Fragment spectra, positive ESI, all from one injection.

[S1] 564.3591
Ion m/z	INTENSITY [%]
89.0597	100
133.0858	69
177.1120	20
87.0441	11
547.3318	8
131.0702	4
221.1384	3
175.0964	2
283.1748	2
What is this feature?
Level 2: dodecaethylene glycol | C24H50O13 | [M+NH4]+ | OCCOCCOCCOCCOCCOCCOCCOCCOCCOCCOCCOCCO. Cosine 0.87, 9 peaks. It comes off at 4.5 min.
Assigned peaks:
  m/z 547.3318 C24H51O13+
  m/z 221.1384 C10H21O5+ (piece *CCOCCOCCOCCOCCO)
  m/z 177.1120 C8H17O4+ (piece *CCOCCOCCOCCO)
  m/z 175.0964 C8H15O4+
  m/z 131.0702 C6H11O3+
  m/z 89.0597 C4H9O2+ (piece *CCOCCO)
  m/z 87.0441 C4H7O2+

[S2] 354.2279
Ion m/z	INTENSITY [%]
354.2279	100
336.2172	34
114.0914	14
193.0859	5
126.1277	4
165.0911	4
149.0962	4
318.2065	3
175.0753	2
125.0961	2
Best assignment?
Ion C19H32NO5+, likely [M+H]+ of C19H31NO5; structure open. It comes off at 4.7 min.
Assigned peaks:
  m/z 354.2279 precursor
  m/z 336.2172 C19H30NO4+
  m/z 318.2065 C19H28NO3+
  m/z 193.0859 C11H13O3+
  m/z 175.0753 C11H11O2+
  m/z 165.0911 C10H13O2+
  m/z 149.0962 C10H13O+
  m/z 126.1277 C8H16N+
  m/z 125.0961 C8H13O+
  m/z 114.0914 C6H12NO+

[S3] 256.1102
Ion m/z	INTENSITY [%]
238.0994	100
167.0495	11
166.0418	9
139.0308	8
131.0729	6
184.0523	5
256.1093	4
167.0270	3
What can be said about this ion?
[M+H]+ of C13H18ClNO2: Radafaxine, CC1NC(C)(C)COC1(O)c1cccc(Cl)c1, or an isomer much like it. It comes off at 4.7 min.
Structure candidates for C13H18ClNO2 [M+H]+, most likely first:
  Radafaxine, CC1NC(C)(C)COC1(O)c1cccc(Cl)c1 0.10
  hydroxybupropion, CC(NC(C)(C)CO)C(=O)c1cccc(Cl)c1 0.03
  not listed 0.87
Assigned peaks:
  m/z 256.1093 precursor
  m/z 238.0994 C13H17ClNO+
  m/z 184.0523 C9H11ClNO+
  m/z 167.0495 C9H10ClN+•
  m/z 166.0418 C9H9ClN+
  m/z 139.0308 C8H8Cl+

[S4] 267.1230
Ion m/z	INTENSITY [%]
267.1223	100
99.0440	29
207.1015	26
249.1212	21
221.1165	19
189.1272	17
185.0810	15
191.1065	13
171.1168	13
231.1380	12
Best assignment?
Ion formula C14H19O5+; adduct and structure open. It comes off at 4.7 min.
Structure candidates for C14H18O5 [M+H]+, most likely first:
  CC1(C)CC(=O)C2=C(C1)OC1(O)CC2C2COC1O2 0.12
  CC12OC3CC4OC(=O)CC5CCCC(C3)(O1)C54O2 0.03
  not listed 0.85
Assigned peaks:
  m/z 267.1223 precursor
  m/z 221.1165 C13H17O3+
  m/z 207.1015 C12H15O3+
  m/z 191.1065 C12H15O2+
  m/z 189.1272 C13H17O+
  m/z 185.0810 C9H13O4+
  m/z 171.1168 C13H15+
  m/z 99.0440 C5H7O2+

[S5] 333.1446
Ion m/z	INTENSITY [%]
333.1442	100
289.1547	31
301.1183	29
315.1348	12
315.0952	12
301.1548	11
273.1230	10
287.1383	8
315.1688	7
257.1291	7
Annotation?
Best ion formula, uncertain: C17H21N2O5+. It comes off at 4.5 min.
Assigned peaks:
  m/z 333.1442 precursor
  m/z 315.1348 C17H19N2O4+
  m/z 301.1183 C16H17N2O4+
  m/z 289.1547 C16H21N2O3+
  m/z 287.1383 C16H19N2O3+
  m/z 273.1230 C15H17N2O3+
  m/z 257.1291 C15H17N2O2+

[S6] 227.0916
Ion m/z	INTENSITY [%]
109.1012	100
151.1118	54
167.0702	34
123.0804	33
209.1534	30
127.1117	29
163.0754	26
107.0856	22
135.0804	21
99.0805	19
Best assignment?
Ion C11H15O5+, likely [M+H]+ of C11H14O5; structure open. It comes off at 4.8 min.
Assigned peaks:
  m/z 167.0702 C9H11O3+
  m/z 163.0754 C10H11O2+
  m/z 127.1117 C8H15O+
  m/z 109.1012 C8H13+
  m/z 107.0856 C8H11+
  m/z 99.0805 C6H11O+

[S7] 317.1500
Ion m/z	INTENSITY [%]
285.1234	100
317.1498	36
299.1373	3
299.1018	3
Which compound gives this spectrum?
Ion C17H21N2O4+, likely [M+H]+ of C17H20N2O4; structure open. It comes off at 4.8 min.
Assigned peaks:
  m/z 317.1498 precursor
  m/z 285.1234 C16H17N2O3+

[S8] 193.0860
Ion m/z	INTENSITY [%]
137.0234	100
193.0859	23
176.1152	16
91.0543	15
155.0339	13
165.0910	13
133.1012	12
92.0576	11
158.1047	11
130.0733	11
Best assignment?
Ion formula C11H13O3+; adduct and structure open. It comes off at 4.6 min.
Assigned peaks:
  m/z 193.0859 precursor
  m/z 165.0910 C10H13O2+
  m/z 137.0234 C7H5O3+
  m/z 91.0543 C7H7+

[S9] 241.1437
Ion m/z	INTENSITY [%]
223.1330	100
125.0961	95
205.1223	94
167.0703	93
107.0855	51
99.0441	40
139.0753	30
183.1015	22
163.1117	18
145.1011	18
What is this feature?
Ion C13H21O4+, likely [M+H]+ of C13H20O4; structure open. It comes off at 4.7 min.
Assigned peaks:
  m/z 223.1330 C13H19O3+
  m/z 205.1223 C13H17O2+
  m/z 183.1015 C10H15O3+
  m/z 167.0703 C9H11O3+
  m/z 163.1117 C11H15O+
  m/z 139.0753 C8H11O2+
  m/z 125.0961 C8H13O+
  m/z 107.0855 C8H11+
  m/z 99.0441 C5H7O2+

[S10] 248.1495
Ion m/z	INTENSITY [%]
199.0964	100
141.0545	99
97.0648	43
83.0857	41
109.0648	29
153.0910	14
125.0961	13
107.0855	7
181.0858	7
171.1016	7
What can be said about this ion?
Ion C11H22NO5+, likely [M+NH4]+ of C11H18O5; structure open. It comes off at 4.7 min.
Assigned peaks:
  m/z 199.0964 C10H15O4+
  m/z 181.0858 C10H13O3+
  m/z 171.1016 C9H15O3+
  m/z 153.0910 C9H13O2+
  m/z 125.0961 C8H13O+
  m/z 109.0648 C7H9O+
  m/z 107.0855 C8H11+
  m/z 97.0648 C6H9O+
  m/z 83.0857 C6H11+

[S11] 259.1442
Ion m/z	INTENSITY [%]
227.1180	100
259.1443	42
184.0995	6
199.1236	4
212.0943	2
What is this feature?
Ion C15H19N2O2+, likely [M+H]+ of C15H18N2O2; structure open. It comes off at 4.6 min.
Assigned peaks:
  m/z 259.1443 precursor
  m/z 227.1180 C14H15N2O+

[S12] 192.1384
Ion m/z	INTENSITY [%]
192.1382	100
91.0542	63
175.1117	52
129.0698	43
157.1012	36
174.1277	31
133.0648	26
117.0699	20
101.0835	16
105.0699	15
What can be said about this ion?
Ion C12H18NO+, likely [M+H]+ of C12H17NO; structure open. It comes off at 4.6 min.
Assigned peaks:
  m/z 192.1382 precursor
  m/z 175.1117 C12H15O+
  m/z 174.1277 C12H16N+
  m/z 157.1012 C12H13+
  m/z 133.0648 C9H9O+
  m/z 129.0698 C10H9+
  m/z 117.0699 C9H9+
  m/z 105.0699 C8H9+
  m/z 91.0542 C7H7+

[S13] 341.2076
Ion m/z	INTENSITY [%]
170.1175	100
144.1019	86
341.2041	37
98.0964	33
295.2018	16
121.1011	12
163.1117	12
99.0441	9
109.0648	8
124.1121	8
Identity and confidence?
[M+H]+ of C17H28N2O5: Perindoprilat, CCCC(NC(C)C(=O)N1C(C(=O)O)CC2CCCCC21)C(=O)O, or an isomer much like it. Class: Carboxylic acids and derivatives. It comes off at 4.9 min.
Structure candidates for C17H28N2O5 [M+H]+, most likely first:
  Perindoprilat, CCCC(NC(C)C(=O)N1C(C(=O)O)CC2CCCCC21)C(=O)O 0.92
  not listed 0.08
Assigned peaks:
  m/z 341.2041 precursor
  m/z 295.2018 C16H27N2O3+
  m/z 170.1175 C9H16NO2+
  m/z 163.1117 C11H15O+
  m/z 144.1019 C7H14NO2+
  m/z 124.1121 C8H14N+
  m/z 109.0648 C7H9O+
  m/z 99.0441 C5H7O2+
  m/z 98.0964 C6H12N+

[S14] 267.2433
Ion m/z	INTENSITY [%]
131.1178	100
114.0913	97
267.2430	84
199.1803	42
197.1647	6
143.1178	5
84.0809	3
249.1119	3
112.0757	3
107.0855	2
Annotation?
Ion C16H31N2O+, likely [M+H]+ of C16H30N2O; structure open. It comes off at 5.0 min.
Assigned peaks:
  m/z 267.2430 precursor
  m/z 199.1803 C11H23N2O+
  m/z 197.1647 C11H21N2O+
  m/z 143.1178 C7H15N2O+
  m/z 131.1178 C6H15N2O+
  m/z 114.0913 C6H12NO+

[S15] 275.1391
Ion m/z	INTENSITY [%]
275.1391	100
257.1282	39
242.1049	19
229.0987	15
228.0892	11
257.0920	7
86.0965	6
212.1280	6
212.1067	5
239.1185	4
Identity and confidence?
Ion formula C15H19N2O3+; adduct and structure open. It comes off at 4.5 min.
Assigned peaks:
  m/z 275.1391 precursor
  m/z 257.1282 C15H17N2O2+
  m/z 242.1049 C14H14N2O2+•
  m/z 239.1185 C15H15N2O+
  m/z 228.0892 C13H12N2O2+•
  m/z 212.1067 C14H14NO+
  m/z 86.0965 C5H12N+

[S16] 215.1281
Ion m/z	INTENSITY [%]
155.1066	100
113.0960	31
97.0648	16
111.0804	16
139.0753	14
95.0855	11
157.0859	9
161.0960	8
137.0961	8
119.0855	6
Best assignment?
Ion formula C11H19O4+; adduct and structure open. Class: Keto acids and derivatives. It comes off at 4.9 min.
Assigned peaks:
  m/z 161.0960 C11H13O+
  m/z 157.0859 C8H13O3+
  m/z 155.1066 C9H15O2+
  m/z 139.0753 C8H11O2+
  m/z 137.0961 C9H13O+
  m/z 119.0855 C9H11+
  m/z 113.0960 C7H13O+
  m/z 111.0804 C7H11O+
  m/z 97.0648 C6H9O+
  m/z 95.0855 C7H11+

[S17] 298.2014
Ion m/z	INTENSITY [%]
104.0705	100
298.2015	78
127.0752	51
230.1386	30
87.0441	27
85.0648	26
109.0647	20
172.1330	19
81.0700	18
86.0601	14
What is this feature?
Ion formula C16H28NO4+; adduct and structure open. It comes off at 4.5 min.
Assigned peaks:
  m/z 298.2015 precursor
  m/z 230.1386 C11H20NO4+
  m/z 172.1330 C9H18NO2+
  m/z 127.0752 C7H11O2+
  m/z 109.0647 C7H9O+
  m/z 104.0705 C4H10NO2+
  m/z 87.0441 C4H7O2+
  m/z 86.0601 C4H8NO+
  m/z 85.0648 C5H9O+
  m/z 81.0700 C6H9+

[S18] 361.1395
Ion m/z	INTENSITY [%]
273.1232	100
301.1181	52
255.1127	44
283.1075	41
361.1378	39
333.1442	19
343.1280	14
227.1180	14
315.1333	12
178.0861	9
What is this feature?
Ion formula C18H21N2O6+; adduct and structure open. It comes off at 4.5 min.
Assigned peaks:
  m/z 361.1378 precursor
  m/z 343.1280 C18H19N2O5+
  m/z 333.1442 C17H21N2O5+
  m/z 315.1333 C17H19N2O4+
  m/z 301.1181 C16H17N2O4+
  m/z 283.1075 C16H15N2O3+
  m/z 273.1232 C15H17N2O3+
  m/z 255.1127 C15H15N2O2+
  m/z 227.1180 C14H15N2O+
  m/z 178.0861 C10H12NO2+

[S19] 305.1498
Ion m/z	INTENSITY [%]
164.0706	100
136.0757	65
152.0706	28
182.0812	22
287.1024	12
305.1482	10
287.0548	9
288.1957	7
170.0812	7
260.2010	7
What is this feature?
Ion formula C16H21N2O4+; adduct and structure open. It comes off at 4.8 min.
Assigned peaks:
  m/z 305.1482 precursor
  m/z 182.0812 C9H12NO3+
  m/z 170.0812 C8H12NO3+
  m/z 164.0706 C9H10NO2+
  m/z 152.0706 C8H10NO2+
  m/z 136.0757 C8H10NO+

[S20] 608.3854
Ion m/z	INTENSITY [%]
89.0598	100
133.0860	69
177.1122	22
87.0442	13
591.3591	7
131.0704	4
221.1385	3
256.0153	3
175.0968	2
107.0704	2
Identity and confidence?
Level 3: C26H54O14 | [M+NH4]+ | HO-PEG13-OH or isomer | OCCOCCOCCOCCOCCOCCOCCOCCOCCOCCOCCOCCOCCO. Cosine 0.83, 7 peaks. It comes off at 4.6 min.
Assigned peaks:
  m/z 221.1385 C10H21O5+
  m/z 177.1122 C8H17O4+
  m/z 89.0598 C4H9O2+
  m/z 87.0442 C4H7O2+

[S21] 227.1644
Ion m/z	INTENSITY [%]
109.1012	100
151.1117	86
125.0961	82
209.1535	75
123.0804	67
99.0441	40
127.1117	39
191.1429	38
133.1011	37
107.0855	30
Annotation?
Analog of 7-methylidene-10-oxo-4-propan-2-ylundec-5-enoic acid (C=C(C=CC(CCC(=O)O)C(C)C)CCC(C)=O); mass difference -26.0157, -C2H2. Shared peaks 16, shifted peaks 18. That gives C13H22O3 ([M+H]+). Treat the relationship as a lead only. It comes off at 4.9 min.
Assigned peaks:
  m/z 209.1535 C13H21O2+
  m/z 191.1429 C13H19O+
  m/z 151.1117 C10H15O+
  m/z 127.1117 C8H15O+
  m/z 109.1012 C8H13+
  m/z 107.0855 C8H11+
  m/z 99.0441 C5H7O2+

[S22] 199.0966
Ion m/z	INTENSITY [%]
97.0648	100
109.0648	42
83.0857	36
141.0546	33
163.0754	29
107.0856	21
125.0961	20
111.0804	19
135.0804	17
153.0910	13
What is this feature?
Ion formula C10H15O4+; adduct and structure open. It comes off at 4.7 min.
Assigned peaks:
  m/z 163.0754 C10H11O2+
  m/z 153.0910 C9H13O2+
  m/z 141.0546 C7H9O3+
  m/z 125.0961 C8H13O+
  m/z 111.0804 C7H11O+
  m/z 109.0648 C7H9O+
  m/z 107.0856 C8H11+
  m/z 97.0648 C6H9O+
  m/z 83.0857 C6H11+

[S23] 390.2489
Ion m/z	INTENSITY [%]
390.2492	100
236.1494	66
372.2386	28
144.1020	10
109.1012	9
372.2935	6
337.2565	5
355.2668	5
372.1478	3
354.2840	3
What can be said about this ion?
Best ion formula, uncertain: C19H36NO7+. It comes off at 4.8 min.
Assigned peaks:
  m/z 390.2492 precursor
  m/z 372.2386 C19H34NO6+
  m/z 236.1494 C10H22NO5+
  m/z 144.1020 C7H14NO2+
  m/z 109.1012 C8H13+

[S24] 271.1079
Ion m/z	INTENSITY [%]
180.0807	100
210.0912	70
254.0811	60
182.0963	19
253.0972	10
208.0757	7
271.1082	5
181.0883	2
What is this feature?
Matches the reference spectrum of 10,11-Dihydro-10,11-dihydroxycarbamazepine. Formula C15H14N2O3, ion [M+H]+, structure NC(=O)N1c2ccccc2C(O)C(O)c2ccccc21. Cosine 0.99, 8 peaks. It comes off at 4.9 min.
Assigned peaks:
  m/z 271.1082 precursor
  m/z 254.0811 C15H12NO3+
  m/z 253.0972 C15H13N2O2+
  m/z 210.0912 C14H12NO+
  m/z 208.0757 C14H10NO+
  m/z 182.0963 C13H12N+
  m/z 180.0807 C13H10N+

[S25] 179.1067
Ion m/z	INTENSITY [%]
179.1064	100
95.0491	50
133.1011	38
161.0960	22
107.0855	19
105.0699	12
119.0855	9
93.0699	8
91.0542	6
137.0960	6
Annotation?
Ion formula C11H15O2+; adduct and structure open. It comes off at 4.6 min.
Assigned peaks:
  m/z 179.1064 precursor
  m/z 161.0960 C11H13O+
  m/z 137.0960 C9H13O+
  m/z 119.0855 C9H11+
  m/z 107.0855 C8H11+
  m/z 105.0699 C8H9+
  m/z 95.0491 C6H7O+
  m/z 93.0699 C7H9+
  m/z 91.0542 C7H7+

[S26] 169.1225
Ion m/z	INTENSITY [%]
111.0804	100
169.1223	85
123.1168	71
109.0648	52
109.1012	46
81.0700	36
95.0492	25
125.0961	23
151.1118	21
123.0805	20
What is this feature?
Ion formula C10H17O2+; adduct and structure open. It comes off at 4.9 min.
Assigned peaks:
  m/z 169.1223 precursor
  m/z 151.1118 C10H15O+
  m/z 125.0961 C8H13O+
  m/z 123.1168 C9H15+
  m/z 111.0804 C7H11O+
  m/z 109.1012 C8H13+
  m/z 109.0648 C7H9O+
  m/z 95.0492 C6H7O+
  m/z 81.0700 C6H9+

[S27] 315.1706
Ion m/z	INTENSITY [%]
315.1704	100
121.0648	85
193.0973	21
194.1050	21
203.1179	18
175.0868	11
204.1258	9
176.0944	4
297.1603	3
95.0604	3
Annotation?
Ion C18H23N2O3+, likely [M+H]+ of C18H22N2O3; structure open. It comes off at 4.7 min.
Assigned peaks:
  m/z 315.1704 precursor
  m/z 204.1258 C12H16N2O+•
  m/z 203.1179 C12H15N2O+
  m/z 194.1050 C10H14N2O2+•
  m/z 193.0973 C10H13N2O2+
  m/z 175.0868 C10H11N2O+
  m/z 121.0648 C8H9O+

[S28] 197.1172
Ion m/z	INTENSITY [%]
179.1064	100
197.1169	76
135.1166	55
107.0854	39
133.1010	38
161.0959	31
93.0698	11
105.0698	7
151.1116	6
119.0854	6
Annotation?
Putatively Loliolide (C11H16O3, [M+H]+): CC1(C)CC(O)CC2(C)OC(=O)C=C12. It comes off at 4.6 min.
Assigned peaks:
  m/z 197.1169 precursor
  m/z 179.1064 C11H15O2+
  m/z 161.0959 C11H13O+
  m/z 151.1116 C10H15O+
  m/z 135.1166 C10H15+
  m/z 119.0854 C9H11+
  m/z 107.0854 C8H11+
  m/z 105.0698 C8H9+
  m/z 93.0698 C7H9+

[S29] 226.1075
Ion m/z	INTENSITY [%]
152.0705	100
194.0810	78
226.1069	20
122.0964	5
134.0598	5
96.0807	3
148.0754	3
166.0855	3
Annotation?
Ion C11H16NO4+, likely [M+H]+ of C11H15NO4; structure open. It comes off at 4.5 min.
Assigned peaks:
  m/z 226.1069 precursor
  m/z 194.0810 C10H12NO3+
  m/z 152.0705 C8H10NO2+
  m/z 134.0598 C8H8NO+
  m/z 122.0964 C8H12N+

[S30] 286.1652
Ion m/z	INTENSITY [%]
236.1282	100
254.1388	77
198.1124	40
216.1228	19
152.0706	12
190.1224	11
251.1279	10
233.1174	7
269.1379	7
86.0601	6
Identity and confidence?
Ion formula C14H24NO5+; adduct and structure open. It comes off at 4.9 min.
Assigned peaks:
  m/z 269.1379 C14H21O5+
  m/z 254.1388 C13H20NO4+
  m/z 251.1279 C14H19O4+
  m/z 236.1282 C13H18NO3+
  m/z 233.1174 C14H17O3+
  m/z 216.1228 C10H18NO4+
  m/z 198.1124 C10H16NO3+
  m/z 190.1224 C12H16NO+
  m/z 152.0706 C8H10NO2+
  m/z 86.0601 C4H8NO+

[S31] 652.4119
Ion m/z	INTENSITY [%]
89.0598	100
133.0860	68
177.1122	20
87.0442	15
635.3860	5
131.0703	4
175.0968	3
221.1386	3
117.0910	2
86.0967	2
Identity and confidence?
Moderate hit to HO-PEG14-OH, OCCOCCOCCOCCOCCOCCOCCOCCOCCOCCOCCOCCOCCOCCO; C28H58O15 as [M+NH4]+. The formula is firmer than the structure. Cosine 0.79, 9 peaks. It comes off at 4.8 min.
Assigned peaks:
  m/z 635.3860 C28H59O15+
  m/z 221.1386 C10H21O5+
  m/z 177.1122 C8H17O4+
  m/z 175.0968 C8H15O4+
  m/z 131.0703 C6H11O3+
  m/z 117.0910 C6H13O2+
  m/z 89.0598 C4H9O2+
  m/z 87.0442 C4H7O2+

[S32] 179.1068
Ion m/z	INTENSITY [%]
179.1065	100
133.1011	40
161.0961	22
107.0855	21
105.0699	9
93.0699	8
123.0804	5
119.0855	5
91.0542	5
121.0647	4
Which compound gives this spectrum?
Ion formula C11H15O2+; adduct and structure open. May be an in-source fragment. It comes off at 5.0 min.
Assigned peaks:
  m/z 179.1065 precursor
  m/z 161.0961 C11H13O+
  m/z 121.0647 C8H9O+
  m/z 119.0855 C9H11+
  m/z 107.0855 C8H11+
  m/z 105.0699 C8H9+
  m/z 93.0699 C7H9+
  m/z 91.0542 C7H7+

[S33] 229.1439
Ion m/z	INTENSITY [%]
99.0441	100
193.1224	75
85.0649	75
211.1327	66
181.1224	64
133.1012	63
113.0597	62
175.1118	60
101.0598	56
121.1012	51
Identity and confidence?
Level 4: C12H20O4 | [M+H]+. It comes off at 4.7 min.
Assigned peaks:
  m/z 211.1327 C12H19O3+
  m/z 193.1224 C12H17O2+
  m/z 181.1224 C11H17O2+
  m/z 175.1118 C12H15O+
  m/z 113.0597 C6H9O2+
  m/z 101.0598 C5H9O2+
  m/z 99.0441 C5H7O2+
  m/z 85.0649 C5H9O+

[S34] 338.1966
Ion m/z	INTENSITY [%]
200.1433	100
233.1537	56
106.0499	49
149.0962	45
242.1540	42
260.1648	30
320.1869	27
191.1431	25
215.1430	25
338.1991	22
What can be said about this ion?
Ion formula C18H28NO5+; adduct and structure open. It comes off at 4.9 min.
Assigned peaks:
  m/z 338.1991 precursor
  m/z 260.1648 C16H22NO2+
  m/z 242.1540 C16H20NO+
  m/z 233.1537 C15H21O2+
  m/z 215.1430 C15H19O+
  m/z 200.1433 C14H18N+
  m/z 191.1431 C13H19O+
  m/z 149.0962 C10H13O+
  m/z 106.0499 C3H8NO3+

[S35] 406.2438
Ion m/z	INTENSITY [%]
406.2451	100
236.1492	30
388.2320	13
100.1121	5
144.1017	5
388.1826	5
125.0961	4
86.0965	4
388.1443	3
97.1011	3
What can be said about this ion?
Best ion formula, uncertain: C19H36NO8+. It comes off at 4.5 min.
Assigned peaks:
  m/z 406.2451 precursor
  m/z 388.2320 C19H34NO7+
  m/z 236.1492 C10H22NO5+
  m/z 144.1017 C7H14NO2+
  m/z 125.0961 C8H13O+
  m/z 100.1121 C6H14N+
  m/z 97.1011 C7H13+
  m/z 86.0965 C5H12N+

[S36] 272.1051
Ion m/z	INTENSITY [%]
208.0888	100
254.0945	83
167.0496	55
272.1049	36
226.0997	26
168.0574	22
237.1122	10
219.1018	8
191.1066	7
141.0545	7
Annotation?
Ion C13H19ClNO3+, likely [M+H]+ of C13H18ClNO3; structure open. It comes off at 4.8 min.
Structure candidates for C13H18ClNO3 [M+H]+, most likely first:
  CCC(NC(C)C(O)c1ccc(Cl)cc1)C(=O)O 0.47
  CCC(NCC(O)c1ccc(Cl)c(C)c1)C(=O)O 0.03
  not listed 0.50
Assigned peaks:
  m/z 272.1049 precursor
  m/z 254.0945 C13H17ClNO2+
  m/z 226.0997 C12H17ClNO+
  m/z 208.0888 C12H15ClN+
  m/z 191.1066 C12H15O2+
  m/z 168.0574 C9H11ClN+
  m/z 167.0496 C9H10ClN+•
  m/z 141.0545 C7H9O3+

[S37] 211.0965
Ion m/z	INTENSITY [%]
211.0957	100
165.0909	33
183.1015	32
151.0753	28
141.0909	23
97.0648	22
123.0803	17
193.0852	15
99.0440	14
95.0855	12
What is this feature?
Ion formula C11H15O4+; adduct and structure open. It comes off at 4.4 min.
Assigned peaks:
  m/z 211.0957 precursor
  m/z 193.0852 C11H13O3+
  m/z 183.1015 C10H15O3+
  m/z 165.0909 C10H13O2+
  m/z 151.0753 C9H11O2+
  m/z 141.0909 C8H13O2+
  m/z 99.0440 C5H7O2+
  m/z 97.0648 C6H9O+
  m/z 95.0855 C7H11+

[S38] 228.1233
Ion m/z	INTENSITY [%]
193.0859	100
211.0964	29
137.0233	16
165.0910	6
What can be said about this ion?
Ion formula C11H18NO4+; adduct and structure open. It comes off at 4.6 min.
Assigned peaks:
  m/z 211.0964 C11H15O4+
  m/z 193.0859 C11H13O3+
  m/z 165.0910 C10H13O2+

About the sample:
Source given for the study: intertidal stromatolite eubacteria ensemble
Acquired on: Q Exactive
Run details: site: S7; method: C18 reverse phase, positive ESI, Q Exactive; setting: stromatolite barrage pool; material: pool water (dissolved organic matter)
Dataset: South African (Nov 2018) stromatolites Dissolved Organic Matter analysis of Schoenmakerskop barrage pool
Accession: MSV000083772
